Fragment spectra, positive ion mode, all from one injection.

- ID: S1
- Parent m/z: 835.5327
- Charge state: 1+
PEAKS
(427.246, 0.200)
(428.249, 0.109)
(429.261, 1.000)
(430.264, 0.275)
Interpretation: The ion is C48H76NaO10+. Class: Steroids and steroid derivatives. (p = 1.00). RT 4.0 min.

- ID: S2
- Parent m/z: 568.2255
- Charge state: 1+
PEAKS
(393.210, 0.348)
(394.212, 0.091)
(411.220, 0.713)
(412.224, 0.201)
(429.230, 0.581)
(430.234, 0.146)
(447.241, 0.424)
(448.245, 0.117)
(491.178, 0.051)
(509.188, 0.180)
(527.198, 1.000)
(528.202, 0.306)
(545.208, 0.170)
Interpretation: Unknown. RT 3.7 min.

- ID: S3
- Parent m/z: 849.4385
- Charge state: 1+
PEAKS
(70.065, 1.000) (C4H8N+)
(72.081, 0.163) (C4H10N+)
(84.081, 0.155) (C5H10N+)
(86.097, 0.598) (C5H12N+)
(120.080, 0.195)
(129.102, 0.057) (C6H13N2O+)
(141.102, 0.451) (C7H13N2O+)
(169.097, 0.823) (C8H13N2O2+)
(170.101, 0.050)
(173.128, 0.530) (C8H17N2O2+)
(183.863, 0.055)
(201.123, 0.368) (C9H17N2O3+)
(219.133, 0.059) (C9H19N2O4+)
(220.135, 0.055) (C13H18NO2+)
(282.180, 0.207) (C14H24N3O3+)
(316.148, 0.368)
(387.223, 0.563)
(523.904, 0.049)
Interpretation: Ion C39H61N8O13+, likely [M+H]+ of C39H60N8O13; structure open. (p = 0.94). RT 3.0 min.

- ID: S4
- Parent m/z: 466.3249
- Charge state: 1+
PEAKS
(81.070, 0.033) (C6H9+)
(83.060, 0.050) (C4H7N2+)
(95.060, 0.141) (C5H7N2+)
(110.071, 0.802) (C5H8N3+)
(111.074, 0.038)
(112.087, 0.086) (C5H10N3+)
(156.077, 0.408) (C6H10N3O2+)
(420.321, 0.196) (C24H42N3O3+ loss of CH2O2)
(421.324, 0.062)
(466.327, 1.000) (precursor)
Interpretation: The ion is C25H44N3O5+. (p = 0.99). RT 3.8 min.

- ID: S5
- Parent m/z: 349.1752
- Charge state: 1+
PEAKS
(70.065, 0.350) (C4H8N+)
(72.081, 0.243) (C4H10N+)
(84.044, 0.052) (C4H6NO+)
(84.081, 0.298) (C5H10N+)
(86.096, 0.462) (C5H12N+)
(110.071, 0.105)
(116.070, 0.138) (C5H10NO2+)
(118.086, 0.058) (C5H12NO2+)
(120.081, 0.134)
(123.044, 0.056) (C7H7O2+)
(129.102, 0.079) (C6H13N2O+)
(130.086, 0.055) (C6H12NO2+)
(136.075, 0.061) (C8H10NO+)
(149.060, 0.166) (C9H9O2+)
(249.123, 0.205) (C13H17N2O3+ loss of C5H8O2)
(279.101, 0.067)
(297.111, 0.188)
(349.176, 1.000) (precursor)
Interpretation: The ion is C18H25N2O5+. Class: Carboxylic acids and derivatives. (p = 0.93). RT 2.2 min.

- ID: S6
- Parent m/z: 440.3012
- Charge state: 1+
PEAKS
(81.070, 0.296) (C6H9+)
(84.081, 0.401)
(86.096, 0.270)
(95.085, 0.328) (C7H11+)
(109.101, 0.225) (C8H13+)
(121.101, 0.267) (C9H13+)
(133.101, 0.153) (C10H13+)
(145.101, 0.314) (C11H13+)
(173.132, 0.150) (C13H17+)
(209.132, 0.156) (C16H17+)
(293.212, 0.695) (C18H29O3+ loss of C6H13NO3)
(333.220, 0.391)
(351.232, 1.000) (C24H31O2+ loss of H11NO4)
(352.235, 0.155)
(369.242, 0.833) (C24H33O3+ loss of H9NO3)
(387.252, 0.919) (C24H35O4+ loss of 2 H2O + NH3)
(388.258, 0.272)
(405.262, 0.330) (C24H37O5+ loss of H2O + NH3)
Interpretation: The ion is C24H42NO6+. Class: Steroids and steroid derivatives. (p = 0.98). RT 3.4 min.

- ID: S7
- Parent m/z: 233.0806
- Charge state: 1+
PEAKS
(88.022, 0.050)
(91.054, 0.086) (C7H7+ loss of C6H6O4)
(129.070, 0.069) (C10H9+ loss of C3H4O4)
(157.065, 0.065) (C11H9O+ loss of C2H4O3)
(158.096, 0.042)
(160.051, 0.080)
(174.067, 0.175) (C11H10O2+•)
(175.075, 1.000) (C11H11O2+ loss of C2H2O2)
(176.079, 0.115)
(186.091, 0.289)
(187.076, 0.318) (C12H11O2+ loss of CH2O2)
(189.091, 0.137) (C12H13O2+ loss of CO2)
(210.950, 0.048)
(215.070, 0.103) (C13H11O3+ loss of H2O)
(233.081, 0.257) (precursor)
Interpretation: The ion is C13H13O4+. (p = 1.00). RT 2.8 min.

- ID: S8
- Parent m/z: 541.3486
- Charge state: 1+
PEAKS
(70.065, 0.725) (C4H8N+)
(72.081, 0.129) (C4H10N+)
(81.070, 0.268) (C6H9+)
(84.081, 0.237) (C5H10N+)
(140.068, 0.218)
(142.026, 0.186) (C6H6O4+•)
(150.091, 0.490) (C9H12NO+)
(151.075, 0.133) (C9H11O2+)
(162.091, 0.133) (C10H12NO+)
(344.262, 0.122)
(439.298, 0.439)
(457.306, 1.000) (C27H41N2O4+ loss of CH8O4)
(458.309, 0.307)
(469.306, 0.126) (C28H41N2O4+ loss of H8O4)
(487.316, 0.463) (C28H43N2O5+ loss of 3 H2O)
(505.326, 0.112) (C28H45N2O6+ loss of 2 H2O)
(523.337, 0.363) (C28H47N2O7+ loss of H2O)
(541.343, 0.304) (precursor)
Interpretation: Level 4: C28H48N2O8 | [M+H]+. RT 3.8 min.

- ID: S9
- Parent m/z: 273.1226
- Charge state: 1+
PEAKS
(69.070, 0.070) (C5H9+)
(70.065, 0.304) (C4H8N+)
(72.081, 0.233) (C4H10N+)
(84.081, 0.304) (C5H10N+ loss of C10H7NO3)
(86.096, 0.343) (C5H12N+ loss of C10H5NO3)
(98.096, 0.103) (C6H12N+ loss of C9H5NO3)
(116.071, 0.140) (C5H10NO2+ loss of C10H7NO)
(120.081, 0.097)
(129.102, 0.095)
(130.086, 0.059) (C6H12NO2+ loss of C9H5NO)
(144.102, 0.153)
(195.091, 0.060) (C13H11N2+ loss of C2H6O3)
(232.927, 0.068)
(237.102, 0.057) (C15H13N2O+ loss of 2 H2O)
(239.150, 0.079)
(246.050, 0.100)
(255.112, 0.201) (C15H15N2O2+ loss of H2O)
(273.123, 1.000) (precursor)
Interpretation: Ion C15H17N2O3+, likely [M+H]+ of C15H16N2O3; structure open. (p = 0.93). RT 1.9 min.
Chance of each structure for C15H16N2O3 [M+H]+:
- 4-(9H-Pyrido[3,4-b]indol-1-yl)-1,2,4-butanetriol, OCC(O)CC(O)c1nccc2c1[nH]c1ccccc12, p=28%
- not listed, p=72%

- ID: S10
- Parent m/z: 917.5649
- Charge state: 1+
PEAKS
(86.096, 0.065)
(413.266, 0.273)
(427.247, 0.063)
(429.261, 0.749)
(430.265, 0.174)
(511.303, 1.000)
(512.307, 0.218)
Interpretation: No annotation. RT 4.0 min.

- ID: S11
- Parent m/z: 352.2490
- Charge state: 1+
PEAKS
(69.070, 0.015) (C5H9+)
(81.070, 0.046) (C6H9+)
(91.926, 0.014)
(93.070, 0.015) (C7H9+)
(95.085, 0.039) (C7H11+)
(105.070, 0.018) (C8H9+)
(107.085, 0.036) (C8H11+)
(109.101, 0.017) (C8H13+)
(119.085, 0.014) (C9H11+)
(121.102, 0.029) (C9H13+)
(133.101, 0.018) (C10H13+)
(157.101, 0.019) (C12H13+ loss of C8H21NO4)
(211.148, 0.014)
(290.211, 0.067) (C18H28NO2+ loss of C2H6O2)
(308.221, 0.063) (C18H30NO3+ loss of C2H4O)
(309.223, 0.014)
(334.237, 0.054) (C20H32NO3+ loss of H2O)
(352.249, 1.000) (precursor)
Interpretation: Best ion formula, uncertain: C20H34NO4+. (p = 0.78). RT 3.3 min.

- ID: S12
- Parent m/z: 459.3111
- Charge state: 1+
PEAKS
(81.070, 0.263) (C6H9+)
(95.085, 0.380) (C7H11+)
(107.086, 0.320) (C8H11+)
(109.101, 0.314) (C8H13+)
(119.086, 0.362) (C9H11+)
(121.101, 0.227) (C9H13+)
(133.101, 0.224) (C10H13+)
(147.117, 0.272) (C11H15+)
(149.096, 1.000) (C10H13O+)
(159.117, 0.278) (C12H15+)
(161.132, 0.295) (C12H17+)
(163.148, 0.212) (C12H19+)
(171.117, 0.206) (C13H15+)
(173.133, 0.354) (C13H17+)
(185.133, 0.294) (C14H17+)
(187.148, 0.406) (C14H19+)
(413.302, 0.363) (C27H41O3+ loss of CH2O2)
(441.297, 0.258) (C28H41O4+ loss of H2O)
Interpretation: The ion is C28H43O5+. (p = 1.00). RT 4.0 min.

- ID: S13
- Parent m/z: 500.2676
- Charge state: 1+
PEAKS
(70.065, 1.000) (C4H8N+)
(72.081, 0.469) (C4H10N+)
(74.060, 0.088) (C3H8NO+)
(84.045, 0.111) (C4H6NO+)
(84.081, 0.292) (C5H10N+)
(86.096, 0.955) (C5H12N+)
(102.055, 0.065) (C4H8NO2+)
(110.071, 0.160) (C5H8N3+)
(116.071, 0.220) (C5H10NO2+)
(120.081, 0.128)
(129.102, 0.165) (C6H13N2O+)
(136.076, 0.135) (C8H10NO+)
(175.119, 0.066) (C6H15N4O2+)
(201.123, 0.069) (C9H17N2O3+)
(215.139, 0.759) (C10H19N2O3+)
(216.142, 0.078)
(228.048, 0.069)
(274.187, 0.073) (C11H24N5O3+)
Interpretation: Ion C22H38N5O8+, likely [M+H]+ of C22H37N5O8; structure open. (p = 0.93). RT 2.4 min.

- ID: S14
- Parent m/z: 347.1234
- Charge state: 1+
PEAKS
(70.065, 0.371) (C4H8N+)
(72.081, 0.607) (C4H10N+)
(84.081, 0.417) (C5H10N+)
(86.096, 1.000) (C5H12N+)
(110.071, 0.187)
(116.071, 0.238) (C5H10NO2+)
(120.081, 0.153)
(132.102, 0.134)
(156.077, 0.121)
(187.107, 0.459)
(201.123, 0.212)
(215.103, 0.118) (C9H15N2O4+ loss of C8H4O2)
(293.090, 0.118) (C17H13N2O3+ loss of 3 H2O)
(301.117, 0.177) (C16H17N2O4+ loss of CH2O2)
(311.102, 0.295) (C17H15N2O4+ loss of 2 H2O)
(329.112, 0.572) (C17H17N2O5+ loss of H2O)
(330.115, 0.117)
(347.123, 0.561) (precursor)
Interpretation: Ion C17H19N2O6+; neutral C17H18N2O6, RDBE 10; structure open. RT 1.9 min.

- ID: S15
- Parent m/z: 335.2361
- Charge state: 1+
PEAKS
(67.055, 0.055) (C5H7+)
(81.070, 0.116) (C6H9+)
(85.065, 0.066) (C5H9O+)
(95.086, 0.272) (C7H11+)
(119.085, 0.085) (C9H11+)
(142.026, 0.464)
(157.101, 0.057) (C12H13+ loss of C12H18O)
(183.117, 0.129) (C14H15+ loss of C10H16O)
(209.133, 1.000) (C16H17+ loss of C8H14O)
(210.137, 0.202)
(227.143, 0.749) (C16H19O+ loss of C8H12)
(228.146, 0.120)
(235.149, 0.065) (C18H19+ loss of C6H12O)
(253.159, 0.130) (C18H21O+ loss of C6H10)
(280.235, 0.115)
(317.227, 0.495) (C24H29+ loss of H2O)
(318.229, 0.140)
(335.238, 0.469) (precursor)
Interpretation: Best ion formula, uncertain: C24H31O+. Possibly formed in the source. (p = 0.73). RT 4.0 min.

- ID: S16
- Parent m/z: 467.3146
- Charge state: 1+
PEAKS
(81.070, 0.360) (C6H9+)
(95.085, 0.549) (C7H11+)
(107.086, 0.429) (C8H11+)
(109.101, 0.583) (C8H13+)
(119.085, 0.286) (C9H11+)
(121.101, 0.369) (C9H13+)
(133.101, 0.303) (C10H13+)
(145.101, 0.300) (C11H13+)
(147.117, 0.290) (C11H15+)
(149.132, 0.521) (C11H17+)
(159.117, 0.516) (C12H15+)
(161.132, 0.299) (C12H17+)
(170.081, 0.258)
(173.132, 0.781) (C13H17+)
(201.164, 0.482) (C15H21+)
(215.180, 0.494)
(421.310, 0.294) (C29H41O2+ loss of CH2O2)
(467.315, 1.000) (precursor)
Interpretation: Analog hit: enoxolone | CC1(C(=O)O)CCC2(C)CCC3(C)C(=CC(=O)C4C5(C)CCC(O)C(C)(C)C5CCC43C)C2C1 | [M+H-H2O]+ | delta +13.9793 | +O -H2. That gives C30H43O4+. The scaffold is a hypothesis. RT 3.9 min.

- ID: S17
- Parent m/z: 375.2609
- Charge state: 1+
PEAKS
(67.055, 0.175) (C5H7+)
(70.065, 1.000) (C4H8N+)
(81.070, 0.198) (C6H9+)
(87.092, 0.337) (C4H11N2+)
(88.076, 0.231) (C4H10NO+)
(93.070, 0.222) (C7H9+)
(95.086, 0.193) (C7H11+)
(107.085, 0.219) (C8H11+)
(109.065, 0.111) (C7H9O+)
(109.101, 0.096) (C8H13+)
(119.086, 0.104) (C9H11+)
(121.101, 0.240) (C9H13+)
(135.117, 0.101) (C10H15+)
(216.102, 0.177) (C13H14NO2+ loss of C9H21NO)
(328.226, 0.108) (C21H30NO2+ loss of CH5NO)
(339.231, 0.103)
(357.250, 0.099)
(375.263, 0.325) (precursor)
Interpretation: The ion is C22H35N2O3+. (p = 0.99). RT 3.6 min.

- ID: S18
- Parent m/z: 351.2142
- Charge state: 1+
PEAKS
(67.055, 0.007) (C5H7+)
(93.070, 0.005) (C7H9+)
(95.085, 0.008) (C7H11+)
(107.086, 0.005) (C8H11+)
(109.101, 0.007) (C8H13+)
(111.042, 0.067) (C4H8NaO2+)
(133.101, 0.006) (C10H13+)
(135.116, 0.006) (C10H15+)
(209.132, 0.005) (C16H17+ loss of C2H15NaO5)
(245.151, 0.076)
(246.155, 0.008)
(269.105, 0.019)
(287.115, 0.069)
(305.126, 0.045)
(315.194, 0.011)
(333.203, 0.105) (C18H30NaO4+ loss of H2O)
(334.206, 0.026)
(351.214, 1.000) (precursor)
Interpretation: Ion C18H32NaO5+, likely [M+Na]+ of C18H32O5; structure open. (p = 0.97). RT 3.9 min.

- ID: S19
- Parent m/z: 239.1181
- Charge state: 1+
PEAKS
(84.081, 0.048) (C5H10N+ loss of C10H5NO)
(144.081, 1.000) (C10H10N+ loss of C5H5NO)
(145.084, 0.104)
(239.118, 0.282) (precursor)
Interpretation: Best ion formula, uncertain: C15H15N2O+. (p = 0.62). RT 2.1 min.
Chance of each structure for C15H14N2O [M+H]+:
- O=c1ccccn1CCc1c[nH]c2ccccc12 (in silico), p=11%
- 1-[2-(1H-indol-3-yl)ethyl]pyrrole-2-carbaldehyde, O=Cc1cccn1CCc1c[nH]c2ccccc12, p=5%
- not listed, p=84%

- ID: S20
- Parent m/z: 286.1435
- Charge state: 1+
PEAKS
(55.055, 0.107) (C4H7+)
(70.065, 0.099) (C4H8N+)
(72.081, 0.066) (C4H10N+)
(83.049, 0.054) (C5H7O+)
(84.081, 0.087) (C5H10N+)
(86.096, 0.222) (C5H12N+)
(101.060, 0.147) (C5H9O2+ loss of C12H11NO)
(116.070, 0.103) (C5H10NO2+ loss of C12H10O)
(120.081, 0.030)
(122.060, 0.048) (C7H8NO+ loss of C10H12O2)
(128.107, 0.092) (C7H14NO+ loss of C10H6O2)
(129.102, 0.030)
(140.070, 0.116) (C7H10NO2+ loss of C10H10O)
(143.118, 0.042)
(148.075, 0.097) (C9H10NO+ loss of C8H10O2)
(186.091, 0.486) (C12H12NO+ loss of C5H8O2)
(187.095, 0.067)
(286.143, 1.000) (precursor)
Interpretation: The ion is C17H20NO3+. (p = 0.99). RT 1.9 min.

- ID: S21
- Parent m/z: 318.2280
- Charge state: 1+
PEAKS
(67.055, 0.109) (C5H7+)
(81.070, 0.237) (C6H9+)
(95.086, 0.282) (C7H11+)
(109.101, 0.219) (C8H13+)
(121.101, 0.126) (C9H13+ loss of C7H19NO5)
(123.117, 0.085) (C9H15+ loss of C7H17NO5)
(135.116, 0.096) (C10H15+ loss of C6H17NO5)
(137.096, 0.080) (C9H13O+ loss of C7H19NO4)
(139.075, 0.325) (C8H11O2+ loss of C8H21NO3)
(153.091, 0.175) (C9H13O2+ loss of C7H19NO3)
(201.164, 0.374) (C15H21+ loss of CH11NO5)
(219.174, 0.290) (C15H23O+ loss of CH9NO4)
(237.185, 1.000) (C15H25O2+ loss of CH7NO3)
(238.188, 0.149)
(247.170, 0.100) (C16H23O2+ loss of H9NO3)
(265.179, 0.458) (C16H25O3+ loss of 2 H2O + NH3)
(266.182, 0.096)
(283.190, 0.199) (C16H27O4+ loss of H2O + NH3)
Interpretation: Ion C16H32NO5+, likely [M+NH4]+ of C16H28O5; structure open. (p = 0.99). RT 4.0 min.

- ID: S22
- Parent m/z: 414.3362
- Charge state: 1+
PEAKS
(81.070, 0.012) (C6H9+)
(95.085, 0.009) (C7H11+)
(99.080, 0.006) (C6H11O+)
(397.250, 0.009)
(414.337, 1.000) (precursor)
Interpretation: The ion is C27H44NO2+. (p = 0.91). RT 3.6 min.

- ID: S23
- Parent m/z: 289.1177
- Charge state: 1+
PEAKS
(70.065, 0.160) (C4H8N+)
(72.081, 0.110) (C4H10N+)
(84.081, 0.132) (C5H10N+)
(86.096, 0.286) (C5H12N+)
(116.070, 0.065) (C5H10NO2+ loss of C10H7NO2)
(120.081, 0.079)
(170.096, 0.504) (C12H12N+ loss of C3H5NO4)
(171.100, 0.073)
(180.081, 0.155) (C13H10N+ loss of C2H7NO4)
(188.071, 0.112) (C11H10NO2+ loss of C4H7NO2)
(198.091, 0.066) (C13H12NO+ loss of C2H5NO3)
(210.091, 0.147) (C14H12NO+ loss of CH5NO3)
(216.102, 1.000) (C13H14NO2+ loss of C2H3NO2)
(217.105, 0.153)
(226.086, 0.103) (C14H12NO2+ loss of CH5NO2)
(272.091, 0.407) (C15H14NO4+ loss of NH3)
(273.094, 0.069)
(289.118, 0.238) (precursor)
Interpretation: Ion C15H17N2O4+, likely [M+H]+ of C15H16N2O4; structure open. Class: Harmala alkaloids. (p = 0.94). RT 1.9 min.
Chance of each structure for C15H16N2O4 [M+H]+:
- O=C(O)CCC1NC(C(=O)O)Cc2c1[nH]c1ccccc21, p=50%
- O=C(O)CCC1(C(=O)O)NCCc2c1[nH]c1ccccc21, p=5%
- not listed, p=45%

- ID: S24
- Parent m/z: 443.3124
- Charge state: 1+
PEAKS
(81.070, 0.626) (C6H9+)
(93.070, 0.539) (C7H9+)
(95.085, 0.893) (C7H11+)
(105.070, 0.529) (C8H9+)
(107.086, 0.942) (C8H11+)
(119.086, 0.642) (C9H11+)
(121.101, 0.842) (C9H13+)
(133.101, 0.607) (C10H13+)
(145.101, 0.676) (C11H13+)
(147.117, 0.737) (C11H15+)
(149.132, 0.587) (C11H17+)
(159.117, 0.697) (C12H15+)
(161.133, 0.701) (C12H17+)
(163.148, 0.548) (C12H19+)
(173.132, 0.783) (C13H17+)
(187.148, 0.593) (C14H19+)
(401.278, 0.582)
(425.307, 1.000) (C28H41O3+ loss of H2O)
Interpretation: The ion is C28H43O4+. (p = 1.00). RT 3.9 min.

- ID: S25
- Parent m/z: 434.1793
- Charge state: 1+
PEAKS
(70.065, 0.091)
(84.081, 0.096)
(86.096, 0.124)
(107.049, 1.000) (C7H7O+)
(108.052, 0.089)
(116.070, 0.065)
(120.081, 0.061)
(185.059, 0.063) (C12H9O2+)
(203.069, 0.172) (C12H11O3+)
(209.080, 0.056) (C11H13O4+)
(215.069, 0.091) (C13H11O3+)
(227.070, 0.149) (C14H11O3+)
(251.108, 0.077) (C17H15O2+ loss of C5H13NO6)
(257.080, 0.058) (C15H13O4+ loss of C7H15NO4)
(269.080, 0.055) (C16H13O4+ loss of C6H15NO4)
(275.091, 0.093) (C15H15O5+ loss of C7H13NO3)
(291.101, 0.056) (C19H15O3+ loss of C3H13NO5)
(321.112, 0.183) (C20H17O4+ loss of C2H11NO4)
Interpretation: Ion C22H28NO8+, likely [M+NH4]+ of C22H24O8; structure open. (p = 0.96). RT 3.0 min.

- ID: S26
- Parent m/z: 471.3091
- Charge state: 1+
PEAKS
(81.070, 0.592) (C6H9+)
(95.086, 0.916) (C7H11+)
(105.070, 0.619) (C8H9+)
(107.085, 0.798) (C8H11+)
(119.085, 0.726) (C9H11+)
(121.101, 0.699) (C9H13+)
(133.101, 0.501) (C10H13+)
(140.068, 0.748)
(145.101, 0.734) (C11H13+)
(147.117, 0.741) (C11H15+)
(149.132, 0.487) (C11H17+)
(159.117, 0.808) (C12H15+)
(161.133, 0.962) (C12H17+)
(173.132, 1.000) (C13H17+)
(175.148, 0.489) (C13H19+)
(187.148, 0.799) (C14H19+)
(425.305, 0.706) (C28H41O3+ loss of CH2O2)
(471.307, 0.470) (precursor)
Interpretation: Level 3: related to the [M+H]+ ion of a known compound, CC1(C(=O)O)CCC2(C)CCC3(C)C(=C2C1)CC(=O)C1C2(C)CCC(=O)C(C)(C)C2CCC13C, with +O -CH2 (+1.9793 Da). Formula C29H42O5, [M+H]+. The formula is firmer than the structure. RT 3.9 min.

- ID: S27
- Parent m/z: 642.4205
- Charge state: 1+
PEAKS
(70.065, 0.417) (C4H8N+)
(72.081, 0.216) (C4H10N+)
(84.045, 0.109) (C4H6NO+)
(84.081, 0.089) (C5H10N+)
(86.096, 1.000) (C5H12N+)
(101.071, 0.093) (C4H9N2O+)
(110.071, 0.066) (C5H8N3+)
(116.071, 0.068) (C5H10NO2+)
(118.086, 0.082) (C5H12NO2+)
(120.081, 0.087)
(131.118, 0.069) (C6H15N2O+)
(136.075, 0.064) (C8H10NO+)
(147.076, 0.072) (C5H11N2O3+)
(157.134, 0.142) (C8H17N2O+)
(185.128, 0.193) (C9H17N2O2+)
(200.139, 0.058) (C9H18N3O2+)
(242.150, 0.209) (C11H20N3O3+)
(244.130, 0.113)
Interpretation: Ion C30H56N7O8+, likely [M+H]+ of C30H55N7O8; structure open. Class: Carboxylic acids and derivatives. (p = 0.95). RT 2.8 min.

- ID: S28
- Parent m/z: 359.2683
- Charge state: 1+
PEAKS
(60.045, 0.420) (C2H6NO+)
(67.055, 0.241) (C5H7+)
(72.081, 1.000) (C4H10N+)
(79.054, 0.265) (C6H7+)
(81.070, 0.261) (C6H9+)
(93.070, 0.295) (C7H9+)
(95.085, 0.342) (C7H11+)
(107.085, 0.284) (C8H11+)
(109.101, 0.263) (C8H13+)
(121.101, 0.401) (C9H13+)
(147.080, 0.154) (C10H11O+)
(163.075, 0.252) (C10H11O2+ loss of C12H24N2)
(201.090, 0.142) (C13H13O2+ loss of C9H22N2)
(225.164, 0.140) (C17H21+ loss of C5H14N2O2)
(243.174, 0.257) (C17H23O+ loss of C5H12N2O)
(271.168, 0.144) (C18H23O2+ loss of C4H12N2)
(342.242, 0.452) (C22H32NO2+ loss of NH3)
(359.269, 0.771) (precursor)
Interpretation: Best ion formula, uncertain: C22H35N2O2+. (p = 0.54). RT 3.7 min.

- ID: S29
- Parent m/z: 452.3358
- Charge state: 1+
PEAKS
(81.070, 0.274) (C6H9+)
(93.070, 0.229) (C7H9+)
(95.085, 0.369) (C7H11+)
(105.070, 0.187) (C8H9+)
(107.085, 0.336) (C8H11+)
(109.101, 0.266) (C8H13+)
(119.085, 0.447) (C9H11+)
(121.101, 0.296) (C9H13+)
(133.101, 0.262) (C10H13+)
(145.101, 0.316) (C11H13+)
(147.117, 0.213) (C11H15+)
(159.117, 0.445) (C12H15+)
(161.132, 0.302) (C12H17+)
(173.133, 0.328) (C13H17+)
(175.148, 0.483) (C13H19+)
(187.148, 1.000) (C14H19+)
(191.143, 0.249) (C13H19O+)
(201.164, 0.244) (C15H21+)
Interpretation: The ion is C26H46NO5+. (p = 0.99). RT 4.0 min.

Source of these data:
Source: Mus musculus
Mass spectrometer: Q Exactive
Run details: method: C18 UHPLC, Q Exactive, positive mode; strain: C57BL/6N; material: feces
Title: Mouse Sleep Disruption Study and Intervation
Keywords: Sleep Disruption
Accession: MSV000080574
